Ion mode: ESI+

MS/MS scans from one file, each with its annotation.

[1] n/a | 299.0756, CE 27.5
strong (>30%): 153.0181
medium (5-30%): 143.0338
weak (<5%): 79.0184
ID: Ion formula C13H15O8+; adduct and structure open. Likely class: Benzene and substituted derivatives.
Assigned peaks: 79.0184 = C5H3O+; 143.0338 = C6H7O4+ (loss of C7H8O4); 153.0181 = C7H5O4+ (loss of C6H10O4)

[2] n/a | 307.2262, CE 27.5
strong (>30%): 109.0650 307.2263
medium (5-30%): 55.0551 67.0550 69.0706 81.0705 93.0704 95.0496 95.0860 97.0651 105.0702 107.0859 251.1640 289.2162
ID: Ion formula C19H31O3+; adduct and structure open.
Assigned peaks: 55.0551 = C4H7+; 67.0550 = C5H7+; 69.0706 = C5H9+; 81.0705 = C6H9+; 93.0704 = C7H9+; 95.0496 = C6H7O+; 95.0860 = C7H11+; 97.0651 = C6H9O+; 105.0702 = C8H9+; 107.0859 = C8H11+; 109.0650 = C7H9O+ (loss of C12H22O2); 251.1640 = C15H23O3+ (loss of C4H8); 289.2162 = C19H29O2+ (loss of H2O); 307.2263 = C19H31O3+ precursor

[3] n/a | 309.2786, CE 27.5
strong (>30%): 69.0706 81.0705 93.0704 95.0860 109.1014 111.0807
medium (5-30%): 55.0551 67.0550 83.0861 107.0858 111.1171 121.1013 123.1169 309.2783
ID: Ion formula C20H37O2+; adduct and structure open. Likely class: Fatty Acyls.
Assigned peaks: 55.0551 = C4H7+; 67.0550 = C5H7+; 69.0706 = C5H9+; 81.0705 = C6H9+; 83.0861 = C6H11+; 93.0704 = C7H9+; 95.0860 = C7H11+; 107.0858 = C8H11+; 109.1014 = C8H13+; 111.0807 = C7H11O+ (loss of C13H26O); 111.1171 = C8H15+ (loss of C12H22O2); 121.1013 = C9H13+ (loss of C11H24O2); 123.1169 = C9H15+ (loss of C11H22O2); 309.2783 = C20H37O2+ precursor

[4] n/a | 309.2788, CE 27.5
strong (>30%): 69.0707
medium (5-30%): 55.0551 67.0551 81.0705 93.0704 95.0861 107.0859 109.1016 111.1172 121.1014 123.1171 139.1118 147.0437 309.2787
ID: Ion formula C20H37O2+; adduct and structure open. Likely class: Fatty Acyls.
Assigned peaks: 55.0551 = C4H7+; 67.0551 = C5H7+; 69.0707 = C5H9+; 81.0705 = C6H9+; 93.0704 = C7H9+; 95.0861 = C7H11+; 107.0859 = C8H11+; 109.1016 = C8H13+; 111.1172 = C8H15+ (loss of C12H22O2); 121.1014 = C9H13+ (loss of C11H24O2); 123.1171 = C9H15+ (loss of C11H22O2); 139.1118 = C9H15O+ (loss of C11H22O); 309.2787 = C20H37O2+ precursor

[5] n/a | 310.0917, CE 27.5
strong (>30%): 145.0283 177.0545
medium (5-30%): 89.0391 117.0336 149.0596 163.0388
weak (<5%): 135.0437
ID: Ion formula C14H16NO7+; adduct and structure open.
Assigned peaks: 89.0391 = C7H5+; 117.0336 = C8H5O+ (loss of C6H11NO6); 135.0437 = C8H7O2+ (loss of C6H9NO5); 145.0283 = C9H5O2+ (loss of C5H11NO5); 149.0596 = C9H9O2+ (loss of C5H7NO5); 163.0388 = C9H7O3+ (loss of C5H9NO4); 177.0545 = C10H9O3+ (loss of C4H7NO4)

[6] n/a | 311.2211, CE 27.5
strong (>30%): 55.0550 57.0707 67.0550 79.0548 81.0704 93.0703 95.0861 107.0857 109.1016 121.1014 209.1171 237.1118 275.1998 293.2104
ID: Ion formula C18H31O4+; adduct and structure open.
Assigned peaks: 55.0550 = C4H7+; 57.0707 = C4H9+; 67.0550 = C5H7+; 79.0548 = C6H7+; 81.0704 = C6H9+; 93.0703 = C7H9+; 95.0861 = C7H11+; 107.0857 = C8H11+; 109.1016 = C8H13+; 121.1014 = C9H13+ (loss of C9H18O4); 209.1171 = C12H17O3+ (loss of C6H14O); 275.1998 = C18H27O2+ (loss of 2 H2O); 293.2104 = C18H29O3+ (loss of H2O)

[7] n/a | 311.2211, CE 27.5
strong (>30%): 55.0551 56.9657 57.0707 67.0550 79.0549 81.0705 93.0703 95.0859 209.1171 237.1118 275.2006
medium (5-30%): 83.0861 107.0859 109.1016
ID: Ion formula C18H31O4+; adduct and structure open.
Assigned peaks: 55.0551 = C4H7+; 57.0707 = C4H9+; 67.0550 = C5H7+; 79.0549 = C6H7+; 81.0705 = C6H9+; 83.0861 = C6H11+; 93.0703 = C7H9+; 95.0859 = C7H11+; 107.0859 = C8H11+; 109.1016 = C8H13+; 209.1171 = C12H17O3+ (loss of C6H14O); 275.2006 = C18H27O2+ (loss of 2 H2O)

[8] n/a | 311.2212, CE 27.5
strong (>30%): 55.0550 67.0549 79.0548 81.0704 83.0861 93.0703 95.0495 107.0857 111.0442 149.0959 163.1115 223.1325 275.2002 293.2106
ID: Ion formula C18H31O4+; adduct and structure open.
Assigned peaks: 55.0550 = C4H7+; 67.0549 = C5H7+; 79.0548 = C6H7+; 81.0704 = C6H9+; 83.0861 = C6H11+; 93.0703 = C7H9+; 95.0495 = C6H7O+; 107.0857 = C8H11+; 111.0442 = C6H7O2+; 149.0959 = C10H13O+ (loss of C8H18O3); 163.1115 = C11H15O+ (loss of C7H16O3); 223.1325 = C13H19O3+ (loss of C5H12O); 275.2002 = C18H27O2+ (loss of 2 H2O); 293.2106 = C18H29O3+ (loss of H2O)

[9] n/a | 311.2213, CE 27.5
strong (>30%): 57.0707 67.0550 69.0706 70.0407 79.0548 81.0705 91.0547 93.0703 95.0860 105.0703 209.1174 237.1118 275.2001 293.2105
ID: Ion formula C18H31O4+; adduct and structure open.
Assigned peaks: 57.0707 = C4H9+; 67.0550 = C5H7+; 69.0706 = C5H9+; 79.0548 = C6H7+; 81.0705 = C6H9+; 91.0547 = C7H7+; 93.0703 = C7H9+; 95.0860 = C7H11+; 105.0703 = C8H9+; 209.1174 = C12H17O3+ (loss of C6H14O); 275.2001 = C18H27O2+ (loss of 2 H2O); 293.2105 = C18H29O3+ (loss of H2O)

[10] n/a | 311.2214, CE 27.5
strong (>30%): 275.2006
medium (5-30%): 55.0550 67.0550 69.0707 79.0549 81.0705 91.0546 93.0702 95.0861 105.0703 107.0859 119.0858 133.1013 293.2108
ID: Ion formula C18H31O4+; adduct and structure open. Likely class: Fatty Acyls.
Assigned peaks: 55.0550 = C4H7+; 67.0550 = C5H7+; 69.0707 = C5H9+; 79.0549 = C6H7+; 81.0705 = C6H9+; 91.0546 = C7H7+; 93.0702 = C7H9+; 95.0861 = C7H11+; 105.0703 = C8H9+; 107.0859 = C8H11+; 119.0858 = C9H11+ (loss of C9H20O4); 133.1013 = C10H13+ (loss of C8H18O4); 275.2006 = C18H27O2+ (loss of 2 H2O); 293.2108 = C18H29O3+ (loss of H2O)

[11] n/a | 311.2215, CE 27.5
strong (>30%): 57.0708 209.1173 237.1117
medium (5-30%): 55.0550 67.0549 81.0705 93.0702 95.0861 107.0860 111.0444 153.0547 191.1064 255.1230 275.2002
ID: Ion formula C18H31O4+; adduct and structure open.
Assigned peaks: 55.0550 = C4H7+; 57.0708 = C4H9+; 67.0549 = C5H7+; 81.0705 = C6H9+; 93.0702 = C7H9+; 95.0861 = C7H11+; 107.0860 = C8H11+; 111.0444 = C6H7O2+; 153.0547 = C8H9O3+ (loss of C10H22O); 209.1173 = C12H17O3+ (loss of C6H14O); 275.2002 = C18H27O2+ (loss of 2 H2O)

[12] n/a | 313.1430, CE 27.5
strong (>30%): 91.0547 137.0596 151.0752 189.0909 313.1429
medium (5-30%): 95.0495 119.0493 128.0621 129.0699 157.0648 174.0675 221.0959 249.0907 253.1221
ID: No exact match. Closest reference: 1-(4-hydroxy-3-methoxyphenyl)-6-methoxy-2,3-dimethyl-3,4-dihydro-1H-naphthalene-2,7-diol, COc1cc(C2c3cc(O)c(OC)cc3CC(C)C2(C)O)ccc1O ([M+H-H2O]+ 327.1591), shifted by -14.0157 (-CH2). Ion formula C19H21O4+. The scaffold is a hypothesis.
Assigned peaks: 91.0547 = C7H7+; 119.0493 = C8H7O+ (loss of C11H14O3); 129.0699 = C10H9+ (loss of C9H12O4); 137.0596 = C8H9O2+ (loss of C11H12O2); 151.0752 = C9H11O2+ (loss of C10H10O2); 157.0648 = C11H9O+ (loss of C8H12O3); 174.0675 = C11H10O2+•; 189.0909 = C12H13O2+ (loss of C7H8O2); 313.1429 = C19H21O4+ precursor

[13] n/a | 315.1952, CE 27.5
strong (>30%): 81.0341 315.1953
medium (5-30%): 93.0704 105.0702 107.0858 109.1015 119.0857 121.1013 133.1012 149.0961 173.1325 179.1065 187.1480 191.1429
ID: Ion formula C20H27O3+; adduct and structure open.
Assigned peaks: 81.0341 = C5H5O+; 93.0704 = C7H9+; 105.0702 = C8H9+; 107.0858 = C8H11+; 109.1015 = C8H13+; 119.0857 = C9H11+ (loss of C11H16O3); 121.1013 = C9H13+ (loss of C11H14O3); 133.1012 = C10H13+ (loss of C10H14O3); 149.0961 = C10H13O+ (loss of C10H14O2); 173.1325 = C13H17+ (loss of C7H10O3); 179.1065 = C11H15O2+ (loss of C9H12O); 187.1480 = C14H19+ (loss of C6H8O3); 191.1429 = C13H19O+ (loss of C7H8O2); 315.1953 = C20H27O3+ precursor

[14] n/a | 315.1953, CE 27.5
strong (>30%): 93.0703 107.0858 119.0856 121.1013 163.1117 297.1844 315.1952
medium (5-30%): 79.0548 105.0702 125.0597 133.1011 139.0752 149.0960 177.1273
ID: Ion formula C20H27O3+; adduct and structure open.
Assigned peaks: 79.0548 = C6H7+; 93.0703 = C7H9+; 105.0702 = C8H9+; 107.0858 = C8H11+; 119.0856 = C9H11+ (loss of C11H16O3); 121.1013 = C9H13+ (loss of C11H14O3); 125.0597 = C7H9O2+ (loss of C13H18O); 133.1011 = C10H13+ (loss of C10H14O3); 139.0752 = C8H11O2+ (loss of C12H16O); 149.0960 = C10H13O+ (loss of C10H14O2); 163.1117 = C11H15O+ (loss of C9H12O2); 177.1273 = C12H17O+ (loss of C8H10O2); 297.1844 = C20H25O2+ (loss of H2O); 315.1952 = C20H27O3+ precursor
Candidates for C20H28O4 [M+H-H2O]+, with the chance of each: pinusolidic acid, C=C1CCC2C(C)(C(=O)O)CCCC2(C)C1CCC1=CCOC1=O: 0.10; not listed: 0.90

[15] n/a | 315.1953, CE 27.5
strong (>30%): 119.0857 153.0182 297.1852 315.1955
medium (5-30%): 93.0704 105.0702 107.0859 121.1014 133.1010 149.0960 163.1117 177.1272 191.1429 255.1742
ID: Ion formula C20H27O3+; adduct and structure open.
Assigned peaks: 93.0704 = C7H9+; 105.0702 = C8H9+; 107.0859 = C8H11+; 119.0857 = C9H11+ (loss of C11H16O3); 121.1014 = C9H13+ (loss of C11H14O3); 133.1010 = C10H13+ (loss of C10H14O3); 149.0960 = C10H13O+ (loss of C10H14O2); 163.1117 = C11H15O+ (loss of C9H12O2); 177.1272 = C12H17O+ (loss of C8H10O2); 191.1429 = C13H19O+ (loss of C7H8O2); 255.1742 = C18H23O+ (loss of C2H4O2); 297.1852 = C20H25O2+ (loss of H2O); 315.1955 = C20H27O3+ precursor
Candidates for C20H26O3 [M+H]+, with the chance of each: 4-Oxoretinoic acid, CC(C=CC1=C(C)C(=O)CCC1(C)C)=CC=CC(C)=CC(=O)O: 0.20; not listed: 0.80

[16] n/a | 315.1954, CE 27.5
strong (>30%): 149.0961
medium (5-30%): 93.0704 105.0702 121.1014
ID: Ion formula C20H27O3+; adduct and structure open.
Assigned peaks: 93.0704 = C7H9+; 105.0702 = C8H9+; 121.1014 = C9H13+ (loss of C11H14O3); 149.0961 = C10H13O+ (loss of C10H14O2)

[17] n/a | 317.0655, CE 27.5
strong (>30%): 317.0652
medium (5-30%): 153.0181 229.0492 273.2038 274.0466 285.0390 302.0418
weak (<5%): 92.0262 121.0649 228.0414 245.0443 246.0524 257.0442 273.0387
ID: Ion formula C16H13O7+; adduct and structure open. Likely class: Flavonoids.
Assigned peaks: 92.0262 = C6H4O+•; 121.0649 = C8H9O+ (loss of C8H4O6); 153.0181 = C7H5O4+ (loss of C9H8O3); 228.0414 = C13H8O4+•; 229.0492 = C13H9O4+ (loss of C3H4O3); 245.0443 = C13H9O5+ (loss of C3H4O2); 246.0524 = C13H10O5+•; 257.0442 = C14H9O5+ (loss of C2H4O2); 273.0387 = C14H9O6+ (loss of C2H4O); 274.0466 = C14H10O6+•; 285.0390 = C15H9O6+ (loss of CH4O); 302.0418 = C15H10O7+•; 317.0652 = C16H13O7+ precursor

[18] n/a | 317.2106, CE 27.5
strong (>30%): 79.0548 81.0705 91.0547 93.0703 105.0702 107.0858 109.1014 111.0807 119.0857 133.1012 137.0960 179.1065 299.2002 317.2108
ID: C20H29O3+; most likely C20H28O3 as [M+H]+. No structure assigned.
Assigned peaks: 79.0548 = C6H7+; 81.0705 = C6H9+; 91.0547 = C7H7+; 93.0703 = C7H9+; 105.0702 = C8H9+; 107.0858 = C8H11+; 109.1014 = C8H13+; 111.0807 = C7H11O+; 119.0857 = C9H11+ (loss of C11H18O3); 133.1012 = C10H13+ (loss of C10H16O3); 137.0960 = C9H13O+ (loss of C11H16O2); 179.1065 = C11H15O2+ (loss of C9H14O); 299.2002 = C20H27O2+ (loss of H2O); 317.2108 = C20H29O3+ precursor

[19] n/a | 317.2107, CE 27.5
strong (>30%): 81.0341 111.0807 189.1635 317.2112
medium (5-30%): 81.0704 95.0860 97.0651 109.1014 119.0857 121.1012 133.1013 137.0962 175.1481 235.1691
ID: C20H29O3+; most likely C20H28O3 as [M+H]+. No structure assigned.
Assigned peaks: 81.0341 = C5H5O+; 81.0704 = C6H9+; 95.0860 = C7H11+; 97.0651 = C6H9O+; 109.1014 = C8H13+; 111.0807 = C7H11O+; 119.0857 = C9H11+ (loss of C11H18O3); 121.1012 = C9H13+ (loss of C11H16O3); 133.1013 = C10H13+ (loss of C10H16O3); 137.0962 = C9H13O+ (loss of C11H16O2); 175.1481 = C13H19+ (loss of C7H10O3); 189.1635 = C14H21+ (loss of C6H8O3); 235.1691 = C15H23O2+ (loss of C5H6O); 317.2112 = C20H29O3+ precursor

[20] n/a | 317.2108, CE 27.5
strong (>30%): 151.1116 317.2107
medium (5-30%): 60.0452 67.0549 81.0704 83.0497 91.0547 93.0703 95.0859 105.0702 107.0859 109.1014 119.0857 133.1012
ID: Ion formula C20H29O3+; adduct and structure open.
Assigned peaks: 67.0549 = C5H7+; 81.0704 = C6H9+; 83.0497 = C5H7O+; 91.0547 = C7H7+; 93.0703 = C7H9+; 95.0859 = C7H11+; 105.0702 = C8H9+; 107.0859 = C8H11+; 109.1014 = C8H13+; 119.0857 = C9H11+ (loss of C11H18O3); 133.1012 = C10H13+ (loss of C10H16O3); 151.1116 = C10H15O+ (loss of C10H14O2); 317.2107 = C20H29O3+ precursor

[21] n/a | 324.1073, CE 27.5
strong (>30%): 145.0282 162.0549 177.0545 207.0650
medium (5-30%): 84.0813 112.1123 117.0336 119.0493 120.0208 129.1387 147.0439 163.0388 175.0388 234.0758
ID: C15H18NO7+; most likely C15H17NO7 as [M+H]+. No structure assigned.
Assigned peaks: 84.0813 = C5H10N+; 112.1123 = C7H14N+; 117.0336 = C8H5O+; 119.0493 = C8H7O+; 120.0208 = C7H4O2+•; 145.0282 = C9H5O2+ (loss of C6H13NO5); 147.0439 = C9H7O2+ (loss of C6H11NO5); 162.0549 = C9H8NO2+ (loss of C6H10O5); 163.0388 = C9H7O3+ (loss of C6H11NO4); 175.0388 = C10H7O3+ (loss of C5H11NO4); 177.0545 = C10H9O3+ (loss of C5H9NO4); 207.0650 = C11H11O4+ (loss of C4H7NO3); 234.0758 = C12H12NO4+ (loss of C3H6O3)
Candidates for C15H17NO7 [M+H]+, with the chance of each: COc1cc(C=CC(=O)NC(CCC(=O)O)C(=O)O)ccc1O: 0.45; COc1cc(C=CC(=O)O)ccc1OC(=O)CCC(N)C(=O)O (in silico): 0.03; not listed: 0.52

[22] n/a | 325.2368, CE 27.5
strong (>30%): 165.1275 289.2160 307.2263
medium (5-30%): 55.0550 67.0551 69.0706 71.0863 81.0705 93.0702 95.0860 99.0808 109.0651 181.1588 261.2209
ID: C19H33O4+; most likely C19H32O4 as [M+H]+. No structure assigned.
Assigned peaks: 55.0550 = C4H7+; 67.0551 = C5H7+; 69.0706 = C5H9+; 71.0863 = C5H11+; 81.0705 = C6H9+; 93.0702 = C7H9+; 95.0860 = C7H11+; 99.0808 = C6H11O+; 109.0651 = C7H9O+; 165.1275 = C11H17O+ (loss of C8H16O3); 181.1588 = C12H21O+ (loss of C7H12O3); 261.2209 = C18H29O+ (loss of CH2O2 + H2O); 289.2160 = C19H29O2+ (loss of 2 H2O); 307.2263 = C19H31O3+ (loss of H2O)

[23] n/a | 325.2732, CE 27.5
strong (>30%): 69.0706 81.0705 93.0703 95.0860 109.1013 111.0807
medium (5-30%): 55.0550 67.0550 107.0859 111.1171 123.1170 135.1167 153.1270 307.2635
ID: Ion formula C20H37O3+; adduct and structure open.
Assigned peaks: 55.0550 = C4H7+; 67.0550 = C5H7+; 69.0706 = C5H9+; 81.0705 = C6H9+; 93.0703 = C7H9+; 95.0860 = C7H11+; 107.0859 = C8H11+; 109.1013 = C8H13+; 111.0807 = C7H11O+; 111.1171 = C8H15+; 123.1170 = C9H15+; 135.1167 = C10H15+ (loss of C10H22O3); 153.1270 = C10H17O+ (loss of C10H20O2); 307.2635 = C20H35O2+ (loss of H2O)

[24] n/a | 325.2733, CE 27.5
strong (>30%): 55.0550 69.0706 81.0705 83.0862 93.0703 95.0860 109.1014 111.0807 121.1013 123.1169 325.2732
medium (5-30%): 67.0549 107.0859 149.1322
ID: Ion formula C20H37O3+; adduct and structure open.
Assigned peaks: 55.0550 = C4H7+; 67.0549 = C5H7+; 69.0706 = C5H9+; 81.0705 = C6H9+; 83.0862 = C6H11+; 93.0703 = C7H9+; 95.0860 = C7H11+; 107.0859 = C8H11+; 109.1014 = C8H13+; 111.0807 = C7H11O+; 121.1013 = C9H13+; 123.1169 = C9H15+; 149.1322 = C11H17+ (loss of C9H20O3); 325.2732 = C20H37O3+ precursor

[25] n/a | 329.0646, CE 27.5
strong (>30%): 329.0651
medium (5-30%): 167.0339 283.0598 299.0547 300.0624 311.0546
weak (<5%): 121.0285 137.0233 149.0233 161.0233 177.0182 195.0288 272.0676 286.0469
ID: C17H13O7+; most likely C17H12O7 as [M+H]+. No structure assigned.
Assigned peaks: 121.0285 = C7H5O2+; 137.0233 = C7H5O3+ (loss of C10H8O4); 149.0233 = C8H5O3+ (loss of C9H8O4); 161.0233 = C9H5O3+ (loss of C8H8O4); 167.0339 = C8H7O4+ (loss of C9H6O3); 177.0182 = C9H5O4+ (loss of C8H8O3); 195.0288 = C9H7O5+ (loss of C8H6O2); 272.0676 = C15H12O5+•; 283.0598 = C16H11O5+ (loss of CH2O2); 286.0469 = C15H10O6+•; 299.0547 = C16H11O6+ (loss of CH2O); 300.0624 = C16H12O6+•; 311.0546 = C17H11O6+ (loss of H2O); 329.0651 = C17H13O7+ precursor

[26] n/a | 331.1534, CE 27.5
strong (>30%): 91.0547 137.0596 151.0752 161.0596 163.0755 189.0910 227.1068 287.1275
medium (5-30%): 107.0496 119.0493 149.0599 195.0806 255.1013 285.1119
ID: Ion formula C19H23O5+; adduct and structure open.
Assigned peaks: 91.0547 = C7H7+; 107.0496 = C7H7O+; 119.0493 = C8H7O+; 137.0596 = C8H9O2+ (loss of C11H14O3); 149.0599 = C9H9O2+ (loss of C10H14O3); 151.0752 = C9H11O2+ (loss of C10H12O3); 161.0596 = C10H9O2+ (loss of C9H14O3); 163.0755 = C10H11O2+ (loss of C9H12O3); 189.0910 = C12H13O2+ (loss of C7H10O3); 195.0806 = C14H11O+ (loss of C5H12O4); 227.1068 = C15H15O2+ (loss of C4H8O3); 255.1013 = C16H15O3+ (loss of C3H8O2); 285.1119 = C17H17O4+ (loss of C2H6O); 287.1275 = C17H19O4+ (loss of C2H4O)

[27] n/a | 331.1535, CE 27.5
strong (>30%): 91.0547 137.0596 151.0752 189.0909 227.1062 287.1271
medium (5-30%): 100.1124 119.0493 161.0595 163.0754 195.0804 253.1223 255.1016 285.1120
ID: Ion formula C19H23O5+; adduct and structure open.
Assigned peaks: 91.0547 = C7H7+; 119.0493 = C8H7O+; 137.0596 = C8H9O2+ (loss of C11H14O3); 151.0752 = C9H11O2+ (loss of C10H12O3); 161.0595 = C10H9O2+ (loss of C9H14O3); 163.0754 = C10H11O2+ (loss of C9H12O3); 189.0909 = C12H13O2+ (loss of C7H10O3); 195.0804 = C14H11O+ (loss of C5H12O4); 227.1062 = C15H15O2+ (loss of C4H8O3); 253.1223 = C17H17O2+ (loss of C2H6O3); 255.1016 = C16H15O3+ (loss of C3H8O2); 285.1120 = C17H17O4+ (loss of C2H6O); 287.1271 = C17H19O4+ (loss of C2H4O)

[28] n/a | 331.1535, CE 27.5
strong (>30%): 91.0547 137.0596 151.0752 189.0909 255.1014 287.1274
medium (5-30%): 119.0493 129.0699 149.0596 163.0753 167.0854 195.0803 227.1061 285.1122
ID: Ion formula C19H23O5+; adduct and structure open.
Assigned peaks: 91.0547 = C7H7+; 119.0493 = C8H7O+; 129.0699 = C10H9+; 137.0596 = C8H9O2+ (loss of C11H14O3); 149.0596 = C9H9O2+ (loss of C10H14O3); 151.0752 = C9H11O2+ (loss of C10H12O3); 163.0753 = C10H11O2+ (loss of C9H12O3); 167.0854 = C13H11+ (loss of C6H12O5); 189.0909 = C12H13O2+ (loss of C7H10O3); 195.0803 = C14H11O+ (loss of C5H12O4); 227.1061 = C15H15O2+ (loss of C4H8O3); 255.1014 = C16H15O3+ (loss of C3H8O2); 285.1122 = C17H17O4+ (loss of C2H6O); 287.1274 = C17H19O4+ (loss of C2H4O)

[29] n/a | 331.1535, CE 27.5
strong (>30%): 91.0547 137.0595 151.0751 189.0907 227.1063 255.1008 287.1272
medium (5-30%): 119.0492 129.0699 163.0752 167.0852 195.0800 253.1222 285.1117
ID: Ion formula C19H23O5+; adduct and structure open.
Assigned peaks: 91.0547 = C7H7+; 119.0492 = C8H7O+; 129.0699 = C10H9+; 137.0595 = C8H9O2+ (loss of C11H14O3); 151.0751 = C9H11O2+ (loss of C10H12O3); 163.0752 = C10H11O2+ (loss of C9H12O3); 167.0852 = C13H11+ (loss of C6H12O5); 189.0907 = C12H13O2+ (loss of C7H10O3); 195.0800 = C14H11O+ (loss of C5H12O4); 227.1063 = C15H15O2+ (loss of C4H8O3); 253.1222 = C17H17O2+ (loss of C2H6O3); 255.1008 = C16H15O3+ (loss of C3H8O2); 285.1117 = C17H17O4+ (loss of C2H6O); 287.1272 = C17H19O4+ (loss of C2H4O)

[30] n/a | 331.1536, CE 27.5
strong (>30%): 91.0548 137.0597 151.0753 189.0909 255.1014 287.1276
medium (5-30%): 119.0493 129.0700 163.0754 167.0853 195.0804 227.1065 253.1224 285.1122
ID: Ion formula C19H23O5+; adduct and structure open.
Assigned peaks: 91.0548 = C7H7+; 119.0493 = C8H7O+; 129.0700 = C10H9+; 137.0597 = C8H9O2+ (loss of C11H14O3); 151.0753 = C9H11O2+ (loss of C10H12O3); 163.0754 = C10H11O2+ (loss of C9H12O3); 167.0853 = C13H11+ (loss of C6H12O5); 189.0909 = C12H13O2+ (loss of C7H10O3); 195.0804 = C14H11O+ (loss of C5H12O4); 227.1065 = C15H15O2+ (loss of C4H8O3); 253.1224 = C17H17O2+ (loss of C2H6O3); 255.1014 = C16H15O3+ (loss of C3H8O2); 285.1122 = C17H17O4+ (loss of C2H6O); 287.1276 = C17H19O4+ (loss of C2H4O)

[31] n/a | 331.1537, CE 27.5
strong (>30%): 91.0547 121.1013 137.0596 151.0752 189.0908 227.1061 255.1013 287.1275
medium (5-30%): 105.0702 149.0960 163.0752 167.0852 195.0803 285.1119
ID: Ion formula C19H23O5+; adduct and structure open.
Assigned peaks: 91.0547 = C7H7+; 105.0702 = C8H9+; 121.1013 = C9H13+; 137.0596 = C8H9O2+ (loss of C11H14O3); 149.0960 = C10H13O+ (loss of C9H10O4); 151.0752 = C9H11O2+ (loss of C10H12O3); 163.0752 = C10H11O2+ (loss of C9H12O3); 167.0852 = C13H11+ (loss of C6H12O5); 189.0908 = C12H13O2+ (loss of C7H10O3); 195.0803 = C14H11O+ (loss of C5H12O4); 227.1061 = C15H15O2+ (loss of C4H8O3); 255.1013 = C16H15O3+ (loss of C3H8O2); 285.1119 = C17H17O4+ (loss of C2H6O); 287.1275 = C17H19O4+ (loss of C2H4O)

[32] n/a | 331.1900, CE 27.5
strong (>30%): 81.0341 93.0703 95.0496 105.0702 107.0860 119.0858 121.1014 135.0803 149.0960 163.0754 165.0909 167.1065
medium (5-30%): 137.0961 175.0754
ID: Ion formula C20H27O4+; adduct and structure open.
Assigned peaks: 81.0341 = C5H5O+; 93.0703 = C7H9+; 95.0496 = C6H7O+; 105.0702 = C8H9+; 107.0860 = C8H11+; 119.0858 = C9H11+; 121.1014 = C9H13+; 135.0803 = C9H11O+ (loss of C11H16O3); 137.0961 = C9H13O+ (loss of C11H14O3); 149.0960 = C10H13O+ (loss of C10H14O3); 163.0754 = C10H11O2+ (loss of C10H16O2); 165.0909 = C10H13O2+ (loss of C10H14O2); 167.1065 = C10H15O2+ (loss of C10H12O2); 175.0754 = C11H11O2+ (loss of C9H16O2)

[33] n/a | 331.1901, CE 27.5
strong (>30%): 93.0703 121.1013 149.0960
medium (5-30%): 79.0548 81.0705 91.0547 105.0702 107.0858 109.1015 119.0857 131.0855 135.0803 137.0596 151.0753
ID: Ion formula C20H27O4+; adduct and structure open.
Assigned peaks: 79.0548 = C6H7+; 81.0705 = C6H9+; 91.0547 = C7H7+; 93.0703 = C7H9+; 105.0702 = C8H9+; 107.0858 = C8H11+; 109.1015 = C8H13+; 119.0857 = C9H11+; 121.1013 = C9H13+; 131.0855 = C10H11+; 135.0803 = C9H11O+ (loss of C11H16O3); 137.0596 = C8H9O2+ (loss of C12H18O2); 149.0960 = C10H13O+ (loss of C10H14O3); 151.0753 = C9H11O2+ (loss of C11H16O2)
